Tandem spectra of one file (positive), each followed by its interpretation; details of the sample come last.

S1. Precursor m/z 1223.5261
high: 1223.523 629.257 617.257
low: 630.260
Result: No confident match or formula. It comes off at 179 s.

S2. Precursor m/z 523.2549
high: 173.096 [C12H13O+] 145.101 [C11H13+] 83.049 [C5H7O+] 57.070 [C4H9+] 55.054 [C4H7+]
mid: 215.106 [C14H15O2+] 189.090 [C12H13O2+] 187.111 [C13H15O+] 171.080 [C12H11O+] 159.116 [C12H15+] 158.073 [C11H10O+•] 43.017 [C2H3O+]
low: 191.105 [C12H15O2+] 125.059 [C7H9O2+]
Result: The ion is C27H39O10+. It comes off at 168 s.

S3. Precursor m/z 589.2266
high: 231.102 [C14H15O3+] 213.090 [C14H13O2+] 189.090 [C12H13O2+] 171.079 [C12H11O+] 143.086 [C11H11+] 83.049 [C5H7O+] 55.054 [C4H7+] 43.017 [C2H3O+]
mid: 253.082 [C14H14NaO3+] 241.087 215.106 [C14H15O2+] 203.105 [C13H15O2+] 173.096 [C12H13O+] 161.095 [C11H13O+]
Result: Ion C28H38NaO12+, likely [M+Na]+ of C28H38O12; structure open. This ion alone may not settle the call. It comes off at 144 s.

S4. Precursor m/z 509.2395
high: 261.112 [C15H17O4+] 215.107 [C14H15O2+] 173.096 [C12H13O+] 145.101 [C11H13+] 83.049 [C5H7O+] 55.054
mid: 279.122 [C15H19O5+] 243.102 [C15H15O3+] 233.117 [C14H17O3+] 191.106 [C12H15O2+] 187.112 [C13H15O+] 171.080 [C12H11O+]
low: 217.122 [C14H17O2+] 125.060 [C7H9O2+]
Result: C26H36O10, [M+H]+: Nortrilobolide or an isomer (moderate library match). CC=C(C)C(=O)OC1CC2C(=C1C)C1OC(=O)C(C)(O)C1(O)C(OC(=O)CCC)CC2(C)OC(C)=O. Class: Organic acids and derivatives / Carboxylic acids and derivatives. It comes off at 153 s.

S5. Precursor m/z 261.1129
high: 171.080 [C12H11O+] 157.064 [C11H9O+] 129.070 [C10H9+] 128.062 [C10H8+•]
mid: 172.089 [C12H12O+•] 158.072 [C11H10O+•] 155.086 [C12H11+] 153.070 [C12H9+] 145.100 [C11H13+] 143.085 [C11H11+] 141.069 [C11H9+] 130.076 127.054 [C10H7+] 115.053 [C9H7+]
Result: The ion is C15H17O4+. Possibly formed in the source. It comes off at 150 s.

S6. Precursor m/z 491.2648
high: 189.089 171.079 [C12H11O+] 160.088 [C11H12O+•] 147.079 [C10H11O+] 143.085 [C11H11+] 128.061 [C10H8+•] 57.069 [C4H9+] 43.054 [C3H7+] 43.018 [C2H3O+]
mid: 188.083 [C12H12O2+•] 170.072 [C12H10O+•] 169.099 161.094 157.102 [C12H13+]
Result: The ion is C27H39O8+. It comes off at 173 s.

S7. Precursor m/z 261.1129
high: 173.096 [C12H13O+] 172.088 [C12H12O+•] 158.072 [C11H10O+•] 145.101 [C11H13+]
mid: 155.085 [C12H11+] 43.018 [C2H3O+]
low: 215.106 187.112 [C13H15O+] 173.163 171.080 [C12H11O+] 159.116 157.065 130.078 105.070 [C8H9+]
Result: The ion is C15H17O4+. It comes off at 162 s.

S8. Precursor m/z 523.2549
high: 463.233 [C25H35O8+] 363.179 [C20H27O6+] 279.122 [C15H19O5+] 277.107 [C15H17O5+] 261.112 [C15H17O4+] 233.117 [C14H17O3+] 217.085 [C13H13O3+] 215.107 [C14H15O2+] 173.096 [C12H13O+] 145.101 [C11H13+] 83.049 [C5H7O+]
mid: 189.091 [C12H13O2+] 161.096 [C11H13O+] 143.086 [C11H11+]
Result: Ion C27H39O10+, likely [M+H]+ of C27H38O10; structure open. It comes off at 170 s.
Possible structures for C27H38O10 [M+H]+ (probability): Trilobolide, CC=C(C)C(=O)OC1CC2C(=C1C)C1OC(=O)C(C)(O)C1(O)C(OC(=O)C(C)CC)CC2(C)OC(C)=O, p=26%; none of these, p=74%

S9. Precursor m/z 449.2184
high: 191.107 [C12H15O2+] 191.071 [C11H11O3+] 173.096 [C12H13O+] 145.102 [C11H13+] 123.044 [C7H7O2+] 55.054 [C4H7+] 43.018 [C2H3O+]
mid: 243.102 [C15H15O3+] 182.073 [C13H10O+•] 171.080 [C12H11O+] 169.101 [C13H13+] 143.086 [C11H11+] 105.070 [C8H9+] 83.049 [C5H7O+]
Result: Ion C24H33O8+, likely [M+H]+ of C24H32O8; structure open. It comes off at 154 s.

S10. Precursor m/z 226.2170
high: 83.085 [C6H11+] 69.070 [C5H9+] 57.070 [C4H9+] 55.054 [C4H7+] 43.054 [C3H7+]
mid: 121.101 [C9H13+] 97.101 [C7H13+] 97.065 [C6H9O+] 95.085 [C7H11+] 86.059 [C4H8NO+] 81.070 [C6H9+] 71.086 [C5H11+] 67.054 [C5H7+] 41.038 [C3H5+]
Result: Ion C14H28NO+, likely [M+H]+ of C14H27NO; structure open. It comes off at 170 s.

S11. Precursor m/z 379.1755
high: 339.157 307.130 [C20H19O3+] 231.101 [C14H15O3+] 215.107 [C14H15O2+] 205.084 189.089 187.113 161.096 [C11H13O+] 147.079 [C10H11O+] 145.100 [C11H13+] 143.084 85.064 [C5H9O+] 57.070 [C4H9+] 43.017 [C2H3O+]
Result: Ion C20H27O7+, likely [M+H]+ of C20H26O7; structure open. It comes off at 148 s.

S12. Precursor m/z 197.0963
high: 119.049 [C8H7O+] 105.033 [C7H5O+]
mid: 91.054 [C7H7+] 77.038 [C6H5+]
low: 105.085
Result: Ion C14H13O+, likely [M+H]+ of C14H12O; structure open. Likely class: Benzene and substituted derivatives. It comes off at 160 s.

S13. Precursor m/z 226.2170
high: 83.085 [C6H11+] 69.070 [C5H9+] 57.070 [C4H9+] 55.054 [C4H7+] 43.054 [C3H7+]
mid: 114.091 [C6H12NO+] 97.101 [C7H13+] 97.065 [C6H9O+] 95.085 [C7H11+] 93.070 [C7H9+] 86.060 [C4H8NO+] 81.070 [C6H9+] 71.085 [C5H11+] 41.038 [C3H5+]
Result: The ion is C14H28NO+. Likely class: Fatty Acyls. It comes off at 167 s.

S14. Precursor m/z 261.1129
high: 173.096 [C12H13O+] 172.089 [C12H12O+•] 171.081 [C12H11O+] 145.102 [C11H13+]
mid: 158.072 [C11H10O+•] 143.085 [C11H11+] 43.018 [C2H3O+]
low: 215.106 [C14H15O2+] 169.101 [C13H13+] 157.064 [C11H9O+] 155.086 [C12H11+] 129.069 [C10H9+] 128.062 105.070 [C8H9+]
Result: The ion is C15H17O4+. Possibly formed in the source. It comes off at 153 s.

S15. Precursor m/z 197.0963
high: 119.049 [C8H7O+] 105.033 [C7H5O+]
mid: 91.054 [C7H7+] 77.039 [C6H5+]
Result: Ion C14H13O+, likely [M+H]+ of C14H12O; structure open. Likely class: Benzene and substituted derivatives. It comes off at 158 s.

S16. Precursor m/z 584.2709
high: 277.107 [C15H17O5+] 259.095 [C15H15O4+] 251.091 [C13H15O5+] 231.101 [C14H15O3+] 217.085 [C13H13O3+] 199.076 [C13H11O2+] 189.090 [C12H13O2+] 171.079 [C12H11O+] 161.096 [C11H13O+] 160.088 [C11H12O+•] 143.085 [C11H11+] 83.049 [C5H7O+]
mid: 365.160 [C19H25O7+] 249.110 [C14H17O4+]
Result: Ion C28H42NO12+, likely [M+NH4]+ of C28H38O12; structure open. It comes off at 146 s.
Possible structures for C28H38O12 [M+NH4]+ (probability): CC=C(C)C(=O)OC1C(C)=C2C(C1OC(C)=O)C(C)(OC(C)=O)CC(OC(=O)CCC)C1(O)C2OC(=O)C1(C)O, p=20%; none of these, p=80%

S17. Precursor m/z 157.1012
high: 157.101 [C12H13+ precursor] 142.078 [C11H10+•]
mid: 141.069 [C11H9+]
low: 155.084 142.136 129.069 [C10H9+] 115.054
Result: The ion is C12H13+. It comes off at 165 s.

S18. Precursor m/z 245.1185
high: 245.118 [C15H17O3+ precursor] 227.107 [C15H15O2+] 157.101 [C12H13+] 156.094 [C12H12+•]
mid: 199.112 [C14H15O+] 181.101 [C14H13+] 171.117 [C13H15+] 142.078 [C11H10+•] 133.101
low: 217.122 [C14H17O2+] 175.111 [C12H15O+] 173.132 145.101 [C11H13+] 43.018
Result: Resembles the [M+H]+ spectrum of 3-hydroxy-3,5a,9-trimethyl-3a,4,5,9b-tetrahydrobenzo[g][1]benzofuran-2,8-dione (CC1=C2C3OC(=O)C(C)(O)C3CCC2(C)C=CC1=O, m/z 263.1278); the precursor differs by -H2O. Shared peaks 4, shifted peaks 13. That gives C15H17O3+. The link is tentative. It comes off at 166 s.

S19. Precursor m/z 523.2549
high: 279.122 [C15H19O5+] 261.112 [C15H17O4+] 233.117 [C14H17O3+] 215.106 [C14H15O2+] 173.096 [C12H13O+] 145.101 [C11H13+] 83.049 [C5H7O+] 57.070 [C4H9+]
mid: 243.101 [C15H15O3+] 191.107 [C12H15O2+] 187.111 [C13H15O+] 171.079 [C12H11O+] 125.059 [C7H9O2+] 55.054 [C4H7+]
Result: Ion C27H39O10+, likely [M+H]+ of C27H38O10; structure open. It comes off at 168 s.
Possible structures for C27H38O10 [M+H]+ (probability): Trilobolide, CC=C(C)C(=O)OC1CC2C(=C1C)C1OC(=O)C(C)(O)C1(O)C(OC(=O)C(C)CC)CC2(C)OC(C)=O, p=26%; none of these, p=74%

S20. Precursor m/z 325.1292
high: 209.081 [C11H13O4+] 179.070 [C10H11O3+] 137.060 [C8H9O2+] 89.060 [C4H9O2+] 43.017 [C2H3O+]
mid: 191.070 [C11H11O3+] 176.047 [C10H8O3+•] 151.075 [C9H11O2+] 147.044 [C9H7O2+] 133.064 [C9H9O+] 109.064 [C7H9O+] 71.049 [C4H7O+]
low: 149.059 [C9H9O2+] 43.053 [C3H7+]
Result: Ion C16H21O7+, likely [M+H]+ of C16H20O7; structure open. It comes off at 124 s.
Possible structures for C16H20O7 [M+H]+ (probability): COc1cc(C(O)C(C)OC(=O)C2(C)OC2C)cc2c1OCO2 (in silico), p=13%; none of these, p=87%

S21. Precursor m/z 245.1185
high: 181.101 [C14H13+] 171.116 [C13H15+] 157.101 [C12H13+] 156.093 [C12H12+•] 142.077 [C11H10+•] 141.070 [C11H9+] 133.101 [C10H13+] 43.017
mid: 199.111 [C14H15O+] 166.077 [C13H10+•] 145.101 [C11H13+] 131.086 [C10H11+] 129.069 [C10H9+] 105.070 [C8H9+]
Result: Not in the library, but it fragments like Pterosin A (Cc1cc2c(c(C)c1CCO)C(=O)C(C)(CO)C2) offset by -4.0313 = -H4. 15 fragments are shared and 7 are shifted. Likely C15H16O3, observed as [M+H]+. The formula is firmer than the structure. It comes off at 149 s.

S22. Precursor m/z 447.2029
high: 83.049 [C5H7O+] 55.054 [C4H7+]
mid: 231.101 [C14H15O3+] 213.091 [C14H13O2+] 189.090 [C12H13O2+] 143.085 [C11H11+]
low: 341.018 215.106 [C14H15O2+] 205.085 [C12H13O3+] 199.074 [C13H11O2+] 173.096 171.080 [C12H11O+] 147.080 43.017
Result: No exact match. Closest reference: Tifruticin, desoxy-3-dehydro-15-hydroxy, C=C1C(=O)OC2C=C(CO)C(=O)C=CC(C)(O)CC(OC(=O)C(C)=CC)C12 ([M+H]+ 377.1595), shifted by +70.0419 (+C4H6O). (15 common, 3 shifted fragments) Likely C24H30O8, observed as [M+H]+. The link is tentative. It comes off at 183 s.

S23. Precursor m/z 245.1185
high: 181.101 [C14H13+] 157.101 [C12H13+] 156.093 [C12H12+•] 142.078 [C11H10+•] 141.070 [C11H9+] 43.018
mid: 227.106 171.117 [C13H15+] 166.077 [C13H10+•] 155.085 [C12H11+] 145.101 [C11H13+] 133.101 [C10H13+] 129.070 [C10H9+] 105.070 [C8H9+]
Result: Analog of Pterosin A (Cc1cc2c(c(C)c1CCO)C(=O)C(C)(CO)C2); mass difference -4.0313, -H4. 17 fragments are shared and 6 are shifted. So [M+H]+ of C15H16O3. Treat the relationship as a lead only. It comes off at 166 s.

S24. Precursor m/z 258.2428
high: 240.232 [C15H30NO+] 230.247 [C14H32NO+] 57.070 [C4H9+] 44.049 [C2H6N+] 43.054 [C3H7+]
mid: 212.237 [C14H30N+] 72.044 [C3H6NO+] 71.086 [C5H11+] 62.060 [C2H8NO+]
low: 86.059 [C4H8NO+] 85.101 [C6H13+] 58.071 58.064 [C3H8N+] 41.038
Result: Ion C15H32NO2+, likely [M+H]+ of C15H31NO2; structure open. It comes off at 173 s.
Possible structures for C15H31NO2 [M+H]+ (probability): CCCCCCCCCCCCN(C=O)CCO (in silico), p=20%; none of these, p=80%

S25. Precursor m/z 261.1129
high: 171.081 [C12H11O+] 158.072 [C11H10O+•] 157.065 [C11H9O+] 129.070 [C10H9+] 128.061 [C10H8+•] 43.018 [C2H3O+]
mid: 182.070 153.070 [C12H9+] 143.084 130.077 [C10H10+•] 127.053 [C10H7+] 117.068 115.055 [C9H7+] 77.037
Result: Ion C15H17O4+, likely [M+H]+ of C15H16O4; structure open. It comes off at 176 s.

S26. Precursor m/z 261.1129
high: 173.096 [C12H13O+] 172.087 [C12H12O+•] 171.080 [C12H11O+] 145.101 [C11H13+]
mid: 215.107 [C14H15O2+] 191.106 [C12H15O2+]
low: 261.115 201.164 197.097 [C14H13O+] 156.093 155.086 129.070 [C10H9+] 71.050 43.017 [C2H3O+]
Result: The ion is C15H17O4+. Possibly formed in the source. It comes off at 150 s.

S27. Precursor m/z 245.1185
high: 245.117 [C15H17O3+ precursor] 227.107 [C15H15O2+] 171.117 [C13H15+] 157.101 [C12H13+] 156.093 [C12H12+•]
mid: 199.112 [C14H15O+] 181.101 [C14H13+] 145.101 [C11H13+] 142.077 [C11H10+•] 133.101
low: 217.123 [C14H17O2+] 189.127 [C13H17O+] 175.111 [C12H15O+] 43.017
Result: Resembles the [M+H]+ spectrum of 3-hydroxy-3,5a,9-trimethyl-3a,4,5,9b-tetrahydrobenzo[g][1]benzofuran-2,8-dione (CC1=C2C3OC(=O)C(C)(O)C3CCC2(C)C=CC1=O, m/z 263.1278); the precursor differs by -H2O. (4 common, 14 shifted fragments) That gives C15H17O3+. The scaffold is a hypothesis. It comes off at 149 s.

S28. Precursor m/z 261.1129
high: 173.096 [C12H13O+] 172.088 [C12H12O+•] 158.072 [C11H10O+•] 145.101 [C11H13+]
mid: 155.085 [C12H11+] 43.018
low: 187.112 [C13H15O+] 159.116 159.078 157.065 [C11H9O+] 143.086 [C11H11+] 130.077 119.086 107.085
Result: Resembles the [M+H]+ spectrum of 8-hydroxy-3,6,9-trimethyl-3a,4,5,9b-tetrahydro-3H-benzo[g][1]benzofuran-2-one (Cc1cc(O)c(C)c2c1CCC1C(C)C(=O)OC21, m/z 247.1329); the precursor differs by +O -H2. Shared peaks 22, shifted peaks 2. Formula C15H16O4, [M+H]+. Treat the relationship as a lead only. It comes off at 164 s.

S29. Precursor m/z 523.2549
high: 363.180 [C20H27O6+] 279.123 [C15H19O5+] 275.164 [C17H23O3+] 261.112 [C15H17O4+] 215.107 [C14H15O2+] 173.096 [C12H13O+] 145.101 [C11H13+] 83.049 [C5H7O+] 57.070 [C4H9+]
mid: 463.232 [C25H35O8+] 343.153 [C20H23O5+] 243.101 [C15H15O3+] 233.117 [C14H17O3+] 171.080 [C12H11O+]
Result: Ion C27H39O10+, likely [M+H]+ of C27H38O10; structure open. It comes off at 167 s.
Possible structures for C27H38O10 [M+H]+ (probability): Trilobolide, CC=C(C)C(=O)OC1CC2C(=C1C)C1OC(=O)C(C)(O)C1(O)C(OC(=O)C(C)CC)CC2(C)OC(C)=O, p=26%; none of these, p=74%

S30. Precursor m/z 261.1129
high: 173.096 [C12H13O+] 172.088 [C12H12O+•] 171.080 [C12H11O+] 145.101 [C11H13+]
mid: 157.063 155.086 [C12H11+] 143.085 [C11H11+] 130.076 105.070 [C8H9+] 43.017 [C2H3O+]
low: 215.106 [C14H15O2+] 197.095 [C14H13O+] 158.071 129.069 [C10H9+]
Result: The ion is C15H17O4+. Possibly formed in the source. It comes off at 150 s.

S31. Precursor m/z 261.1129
high: 171.080 [C12H11O+] 157.064 [C11H9O+] 129.069 [C10H9+] 128.062 [C10H8+•]
mid: 158.072 [C11H10O+•] 143.085 [C11H11+] 130.076 [C10H10+•] 127.053 [C10H7+] 115.054 [C9H7+] 105.069 [C8H9+] 43.018 [C2H3O+]
low: 155.085 [C12H11+] 145.101 [C11H13+] 43.054 [C3H7+]
Result: The ion is C15H17O4+. Possibly formed in the source. It comes off at 156 s.

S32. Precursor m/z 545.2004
high: 209.079 [C9H14NaO4+] 193.083 [C9H14NaO3+]
mid: 545.200 [C26H34NaO11+ precursor] 445.147 429.152 83.049 [C5H7O+]
low: 385.126 291.122 [C16H19O5+] 239.089 199.097 194.085 193.134 171.101 139.035
Result: Ion C26H34NaO11+, likely [M+Na]+ of C26H34O11; structure open. Likely class: Benzodioxoles. It comes off at 136 s.
Possible structures for C26H34O11 [M+Na]+ (probability): CC=C(C)C(=O)OC(c1cc(OC)c2c(c1)OCO2)C(C)OC(=O)C(C)(O)C(C)OC(=O)C1(C)OC1C, p=43%; COc1cc(C(OC(=O)C(C)(O)C(C)OC(=O)C=C(C)C)C(C)OC(=O)C2(C)OC2C)cc2c1OCO2, p=6%; CC=C(C)C(=O)OC(C)C(C)(O)C(=O)OC(c1cc(OC)c2c(c1)OCO2)C(C)OC(=O)C1(C)OC1C, p=5%; none of these, p=46%

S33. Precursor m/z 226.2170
high: 226.217 [C14H28NO+ precursor] 209.189 [C14H25O+] 191.179 [C14H23+] 83.085 [C6H11+] 69.069 [C5H9+]
mid: 135.117 121.101 [C9H13+] 114.091 [C6H12NO+] 111.117 [C8H15+] 109.100 [C8H13+] 97.101 [C7H13+] 97.065 [C6H9O+] 81.070 [C6H9+] 57.069 [C4H9+]
Result: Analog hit: FA 18:1 amide | [M+H]+ | delta -56.0626 | -C4H8. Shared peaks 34, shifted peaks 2. That gives C14H27NO ([M+H]+). Most simply C4H8 fewer (shorter chain), position undetermined. It comes off at 169 s.

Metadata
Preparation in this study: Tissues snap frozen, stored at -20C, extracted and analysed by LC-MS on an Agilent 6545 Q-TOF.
This injection: material: nortrilobolide; run type: standard
Dataset: Thapsia Chemical Defense
Repository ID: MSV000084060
